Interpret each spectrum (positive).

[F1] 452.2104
strong (>30%): 267.174 [C19H23O+] 285.185 [C19H25O2+]
medium (5-30%): 120.011 [C3H6NO2S+] 122.027 [C3H8NO2S+] 173.060 [C11H9O2+] 191.107 [C12H15O2+] 203.107 [C13H15O2+] 215.106 [C14H15O2+] 221.063 [C12H13O2S+] 225.127 [C16H17O+] 229.123 [C15H17O2+] 235.079 [C13H15O2S+] 243.137 [C16H19O2+] 245.152 247.079 [C14H15O2S+] 268.177 275.110 [C16H19O2S+] 286.188 303.195 [C19H27O3+] 317.157 [C19H25O2S+] 318.160 331.191
-> Ion C23H34NO6S+, likely [M+H]+ of C23H33NO6S; structure open. Estimated probability 0.92. Eluted at 289 s.

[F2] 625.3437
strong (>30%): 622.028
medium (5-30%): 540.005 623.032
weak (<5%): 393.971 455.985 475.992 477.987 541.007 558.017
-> No confident match or formula. Eluted at 322 s.

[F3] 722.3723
strong (>30%): 230.077 313.115 331.125 [C12H19N4O7+] 426.198 444.209 [C18H30N5O8+]
medium (5-30%): 202.080 212.066 [C8H10N3O4+] 215.133 227.176 [C12H23N2O2+] 231.082 279.173 [C20H23O+] 287.099 [C10H15N4O6+] 303.131 314.114 332.126 342.114 416.216 425.150 [C14H25N4O11+] 427.198 443.162 445.208 557.289
-> Ion C33H52N7O11+, likely [M+H]+ of C33H51N7O11; structure open. Estimated probability 0.91. Eluted at 253 s.

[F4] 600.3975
strong (>30%): 199.181 [C11H23N2O+] 227.176 [C12H23N2O2+]
medium (5-30%): 86.097 [C5H12N+] 148.062 [C6H6N5+] 200.184 228.178 261.145 [C11H21N2O5+] 340.261 341.267 [C20H37O4+] 356.221 374.231 453.344
weak (<5%): 136.079 200.141 454.349
-> Ion C29H54N5O8+, likely [M+H]+ of C29H53N5O8; structure open. Estimated probability 0.97. Eluted at 253 s.

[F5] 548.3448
strong (>30%): 86.097 [C5H12N+] 129.102 [C6H13N2O+] 157.097 [C7H13N2O2+] 199.181 [C11H23N2O+] 270.181 [C13H24N3O3+] 279.170 [C15H23N2O3+]
medium (5-30%): 72.082 87.099 120.080 [C8H10N+] 166.087 [C9H12NO2+] 197.167 200.180 225.157 227.176 228.182 271.188 280.176 383.267
weak (<5%): 242.184
-> Ion C28H46N5O6+, likely [M+H]+ of C28H45N5O6; structure open. Estimated probability 1.00. Eluted at 271 s.

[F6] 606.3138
strong (>30%): 187.143 199.107 [C9H15N2O3+] 227.103 [C10H15N2O4+] 310.139 [C14H20N3O5+] 328.150 [C14H22N3O6+] 606.318 [precursor]
medium (5-30%): 70.067 86.095 197.131 213.086 [C9H13N2O4+] 215.138 [C10H19N2O3+] 279.169 [C15H23N2O3+] 280.167 284.126 311.148 [C16H23O6+] 329.155 395.237 397.213 [C23H29N2O4+] 413.240 [C19H33N4O6+] 423.230 441.234 [C20H33N4O7+] 442.234
-> Ion C29H44N5O9+, likely [M+H]+ of C29H43N5O9; structure open. Estimated probability 0.98. Eluted at 240 s.
Candidates for C29H43N5O9 [M+H]+, with the chance of each: CCC(C)C(NC(=O)C(NC(=O)C(CCC(=O)O)NC(=O)C1CCCN1)C(C)O)C(=O)NC(Cc1ccccc1)C(=O)O (in silico) (0.11); CC(C)CC(NC(=O)C(NC(=O)C(CCC(=O)O)NC(=O)C1CCCN1)C(C)O)C(=O)NC(Cc1ccccc1)C(=O)O (in silico) (0.05); other (0.84)

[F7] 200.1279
strong (>30%): 112.112 [C7H14N+ loss of C3H4O3] 136.112 [C9H14N+ loss of CH2O2 + H2O] 154.123 [C9H16NO+ loss of CH2O2]
medium (5-30%): 84.044 [C4H6NO+] 95.086 [C7H11+] 96.081 [C6H10N+] 100.075 [C5H10NO+] 113.115 121.087 155.130 158.116 200.127 [precursor]
weak (<5%): 110.058 112.081 140.107 [C8H14NO+ loss of C2H4O2]
-> Ion C10H18NO3+, likely [M+H]+ of C10H17NO3; structure open. Estimated probability 0.73. Eluted at 246 s.
Candidates for C10H17NO3 [M+H]+, with the chance of each: 3-methyl-2-[[(Z)-4-oxopent-2-en-2-yl]amino]butanoic acid, CC(=O)C=C(C)NC(C(=O)O)C(C)C (0.45); other (0.55)

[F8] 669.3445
strong (>30%): 229.155 [C11H21N2O3+] 328.114 [C13H18N3O7+] 441.197 [C19H29N4O8+]
medium (5-30%): 136.074 [C6H8N4+•] 185.091 [C8H13N2O3+] 185.162 201.122 [C9H17N2O3+] 213.087 227.107 [C15H15O2+] 230.156 293.074 310.103 [C13H16N3O6+] 329.117 330.122 413.202 442.199 565.793 566.298 669.337 [precursor]
weak (<5%): 213.157 423.186 622.030
-> Ion C30H49N6O11+, likely [M+H]+ of C30H48N6O11; structure open. Estimated probability 0.93. Eluted at 242 s.

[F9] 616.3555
strong (>30%): 215.139 [C10H19N2O3+] 243.134 [C11H19N2O4+] 372.177 [C16H26N3O7+]
medium (5-30%): 86.097 [C5H12N+] 102.055 [C4H8NO2+] 132.102 [C6H14NO2+] 197.128 [C10H17N2O2+] 216.142 244.137 245.186 [C12H25N2O3+] 259.092 [C10H15N2O6+] 354.167 373.179 457.266 485.261
weak (<5%): 231.098 [C9H15N2O5+] 241.083 344.181 [C15H26N3O6+] 356.218 [C17H30N3O5+] 374.228 [C17H32N3O6+] 540.002 616.354 [precursor]
-> Ion C28H50N5O10+, likely [M+H]+ of C28H49N5O10; structure open. Estimated probability 0.92. Eluted at 243 s.

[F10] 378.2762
strong (>30%): 109.076 [C6H9N2+] 334.285 [C20H36N3O+ loss of CO2] 378.276 [precursor]
medium (5-30%): 95.062 96.068 97.078 126.102 [C6H12N3+] 153.065 [C7H9N2O2+] 170.092 [C7H12N3O2+] 332.272 335.285
weak (<5%): 110.079 124.089 180.113 [C9H14N3O+]
-> Ion C21H36N3O3+, likely [M+H]+ of C21H35N3O3; structure open. Estimated probability 0.91. Eluted at 348 s.

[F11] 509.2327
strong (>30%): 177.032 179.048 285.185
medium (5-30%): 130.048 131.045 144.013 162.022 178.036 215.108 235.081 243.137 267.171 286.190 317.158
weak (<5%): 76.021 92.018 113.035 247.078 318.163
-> Unassigned. Eluted at 291 s.

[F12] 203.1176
strong (>30%): 144.080 [C10H10N+ (piece *CCc1c[nH]c2ccccc12)]
medium (5-30%): 115.055 [C9H7+ loss of C3H8N2O] 117.069 [C9H9+ loss of C3H6N2O] 143.073 [C10H9N+•] 145.082
weak (<5%): 155.061 [C10H7N2+ loss of C2H8O]
-> Putatively N-Acetyltryptamine (C12H14N2O, [M+H]+): [nH]1cc(CCNC(C)=O)c2ccccc12. Eluted at 240 s.

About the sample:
Source given for the study: food metagenome
Acquired on: maXis
Study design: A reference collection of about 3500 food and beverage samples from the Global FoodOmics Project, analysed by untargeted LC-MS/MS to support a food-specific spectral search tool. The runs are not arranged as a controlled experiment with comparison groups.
Extract: ethanol
Method: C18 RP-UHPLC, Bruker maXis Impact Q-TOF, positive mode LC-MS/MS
Material: food and beverage
Project: Global Foodomics dataset 3500
